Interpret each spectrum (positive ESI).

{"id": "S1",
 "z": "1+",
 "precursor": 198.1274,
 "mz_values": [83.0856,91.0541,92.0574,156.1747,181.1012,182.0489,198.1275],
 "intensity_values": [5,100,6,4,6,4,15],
 "ann": ["C6H11+ (loss of C8H5N)","C7H7+ (loss of C7H9N)","","","C14H13+ (loss of NH3)","","precursor"]}
Assignment: Ion formula C14H16N+; adduct and structure open. Likely class: Benzene and substituted derivatives. Estimated probability 1.00. RT 11.8 min.

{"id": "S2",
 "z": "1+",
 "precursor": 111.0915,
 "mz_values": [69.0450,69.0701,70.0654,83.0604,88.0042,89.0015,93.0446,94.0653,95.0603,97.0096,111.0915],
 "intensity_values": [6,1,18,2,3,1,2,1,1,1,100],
 "ann": ["C3H5N2+ (loss of C3H6)","C5H9+ (loss of CH2N2)","C4H8N+ (loss of C2H3N)","C4H7N2+ (loss of C2H4)","","","","","","","precursor"]}
Assignment: Ion formula C6H11N2+; adduct and structure open. Estimated probability 1.00. RT 11.8 min.

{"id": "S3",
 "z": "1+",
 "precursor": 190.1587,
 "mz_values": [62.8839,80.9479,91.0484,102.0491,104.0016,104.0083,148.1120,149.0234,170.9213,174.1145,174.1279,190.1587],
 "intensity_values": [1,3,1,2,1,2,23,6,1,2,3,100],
 "ann": ["","","","","","","C10H14N+ (loss of C3H6)","","","","C12H16N+ (loss of CH4)","precursor"]}
Assignment: Ion formula C13H20N+; adduct and structure open. Estimated probability 1.00. RT 9.1 min.
Structure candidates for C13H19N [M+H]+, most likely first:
  3,3-dimethyl-6-propan-2-yl-1,2-dihydroindole, CC(C)c1ccc2c(c1)NCC2(C)C, p=0.04
  2-methyl-8-propan-2-yl-1,2,3,4-tetrahydroquinoline, CC1CCc2cccc(C(C)C)c2N1, p=0.04
  3,3-dimethyl-7-propan-2-yl-1,2-dihydroindole, CC(C)c1cccc2c1NCC2(C)C, p=0.04
  something else, p=0.88

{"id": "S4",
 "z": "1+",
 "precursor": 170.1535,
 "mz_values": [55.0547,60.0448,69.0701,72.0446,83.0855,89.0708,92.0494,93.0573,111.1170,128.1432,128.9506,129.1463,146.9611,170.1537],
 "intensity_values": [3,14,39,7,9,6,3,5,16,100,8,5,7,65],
 "ann": ["","C2H6NO+ (loss of C8H14)","C5H9+ (loss of C5H11NO)","C3H6NO+ (loss of C7H14)","C6H11+ (loss of C4H9NO)","","","","C8H15+ (loss of C2H5NO)","C8H18N+ (loss of C2H2O)","","","","precursor"]}
Assignment: Ion formula C10H20NO+; adduct and structure open. Estimated probability 1.00. RT 11.8 min.

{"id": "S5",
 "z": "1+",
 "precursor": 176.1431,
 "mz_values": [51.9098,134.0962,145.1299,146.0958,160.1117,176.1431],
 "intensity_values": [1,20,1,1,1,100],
 "ann": ["","C9H12N+ (loss of C3H6)","","C10H12N+ (loss of C2H6)","C11H14N+ (loss of CH4)","precursor"]}
Assignment: Ion formula C12H18N+; adduct and structure open. Estimated probability 0.99. RT 9.4 min.

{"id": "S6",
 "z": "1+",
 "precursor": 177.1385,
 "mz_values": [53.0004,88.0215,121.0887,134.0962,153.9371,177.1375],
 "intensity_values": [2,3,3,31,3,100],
 "ann": ["","","","C9H12N+ (loss of C2H5N)","","precursor"]}
Assignment: Ion C11H17N2+, likely [M+H]+ of C11H16N2; structure open. Estimated probability 0.90. RT 9.6 min.

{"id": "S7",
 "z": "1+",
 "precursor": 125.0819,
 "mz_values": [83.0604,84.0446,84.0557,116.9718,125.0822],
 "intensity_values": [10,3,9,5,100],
 "ann": ["C4H7N2+ (loss of CH2N2)","","C3H6N3+ (loss of C2H3N)","","precursor"]}
Assignment: Ion formula C5H9N4+; adduct and structure open. Estimated probability 1.00. RT 10.9 min.

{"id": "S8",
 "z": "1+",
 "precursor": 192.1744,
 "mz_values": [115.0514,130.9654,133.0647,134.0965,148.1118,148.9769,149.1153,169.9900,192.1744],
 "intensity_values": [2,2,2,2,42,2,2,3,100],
 "ann": ["","","","C9H12N+ (loss of C4H10)","C10H14N+ (loss of C3H8)","","","","precursor"]}
Assignment: Ion formula C13H22N+; adduct and structure open. Estimated probability 1.00. RT 9.0 min.

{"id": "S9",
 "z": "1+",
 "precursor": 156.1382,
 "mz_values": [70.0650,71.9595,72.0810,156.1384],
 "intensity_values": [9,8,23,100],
 "ann": ["C4H8N+ (loss of C5H10O)","","C4H10N+ (loss of C5H8O)","precursor"]}
Assignment: Ion C9H18NO+, likely [M+H]+ of C9H17NO; structure open. Estimated probability 0.91. RT 11.7 min.
Structure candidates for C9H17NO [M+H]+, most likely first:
  2-(1-pyrrolidinyl)-3-pentanone, CCC(=O)C(C)N1CCCC1, p=0.11
  N-(2-methylprop-2-enyl)pentanamide, C=C(C)CNC(=O)CCCC, p=0.03
  something else, p=0.86

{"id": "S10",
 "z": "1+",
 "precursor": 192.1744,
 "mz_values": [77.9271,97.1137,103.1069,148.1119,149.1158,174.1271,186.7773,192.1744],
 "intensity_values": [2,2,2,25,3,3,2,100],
 "ann": ["","","","C10H14N+ (loss of C3H8)","","","","precursor"]}
Assignment: Ion formula C13H22N+; adduct and structure open. Estimated probability 1.00. RT 9.3 min.

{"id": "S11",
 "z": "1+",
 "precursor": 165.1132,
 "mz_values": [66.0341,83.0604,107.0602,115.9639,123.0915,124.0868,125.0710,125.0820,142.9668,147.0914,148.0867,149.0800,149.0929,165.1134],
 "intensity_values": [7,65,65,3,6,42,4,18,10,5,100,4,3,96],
 "ann": ["C4H4N+ (loss of C4H9N3)","C4H7N2+ (loss of C4H6N2)","C6H7N2+ (loss of C2H6N2)","","C7H11N2+ (loss of CH2N2)","C6H10N3+ (loss of C2H3N)","","C5H9N4+ (loss of C3H4)","","","C8H10N3+ (loss of NH3)","","","precursor"]}
Assignment: Ion formula C8H13N4+; adduct and structure open. Estimated probability 1.00. RT 11.8 min.

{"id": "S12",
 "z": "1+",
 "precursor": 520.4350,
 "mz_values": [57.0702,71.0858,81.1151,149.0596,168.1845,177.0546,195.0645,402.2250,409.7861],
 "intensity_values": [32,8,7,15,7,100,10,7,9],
 "ann": ["C4H9+","C5H11+","","C9H9O2+","","C10H9O3+","C10H11O4+","",""]}
Assignment: Ion C32H58NO4+, likely [M+NH4]+ of C32H54O4; structure open. Estimated probability 0.97. RT 10.0 min.

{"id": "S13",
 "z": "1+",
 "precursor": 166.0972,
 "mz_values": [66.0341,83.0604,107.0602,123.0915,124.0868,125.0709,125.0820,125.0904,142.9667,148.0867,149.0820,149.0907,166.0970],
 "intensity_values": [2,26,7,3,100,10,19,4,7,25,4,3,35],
 "ann": ["","C4H7N2+ (loss of C4H5NO)","C6H7N2+ (loss of C2H5NO)","","C6H10N3+ (loss of C2H2O)","C6H9N2O+ (loss of C2H3N)","","","","C8H10N3+ (loss of H2O)","","","precursor"]}
Assignment: Ion C8H12N3O+, likely [M+H]+ of C8H11N3O; structure open. Estimated probability 0.88. RT 11.8 min.
Structure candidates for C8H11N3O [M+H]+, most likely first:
  N-(2,5-dimethylpyrimidin-4-yl)acetamide, CC(=O)Nc1nc(C)ncc1C (in silico), p=0.09
  CC(=O)Nc1cnc(C)nc1C (in silico), p=0.04
  CC(=O)Nc1nc(C)cnc1C (in silico), p=0.04
  something else, p=0.83

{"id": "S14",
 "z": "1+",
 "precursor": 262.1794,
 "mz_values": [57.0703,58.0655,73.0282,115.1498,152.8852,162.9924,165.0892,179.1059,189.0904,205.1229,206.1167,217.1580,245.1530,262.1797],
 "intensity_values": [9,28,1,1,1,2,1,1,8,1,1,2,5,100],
 "ann": ["C4H9+","C3H8N+","","","","","","","C12H13O2+ (loss of C4H11N)","C13H17O2+ (loss of C3H7N)","C12H16NO2+ (loss of C4H8)","C15H21O+ (loss of CH3NO)","C16H21O2+ (loss of NH3)","precursor"]}
Assignment: Ion formula C16H24NO2+; adduct and structure open. Estimated probability 1.00. RT 11.8 min.

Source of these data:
Source: Rattus norvegicus
Mass spectrometer: Q Exactive
Extract: 50% MeOH
Material: cecum
Method: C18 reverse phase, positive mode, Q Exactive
Setting: site MI
Title: CMI - SEED - Cecum Metabolomics
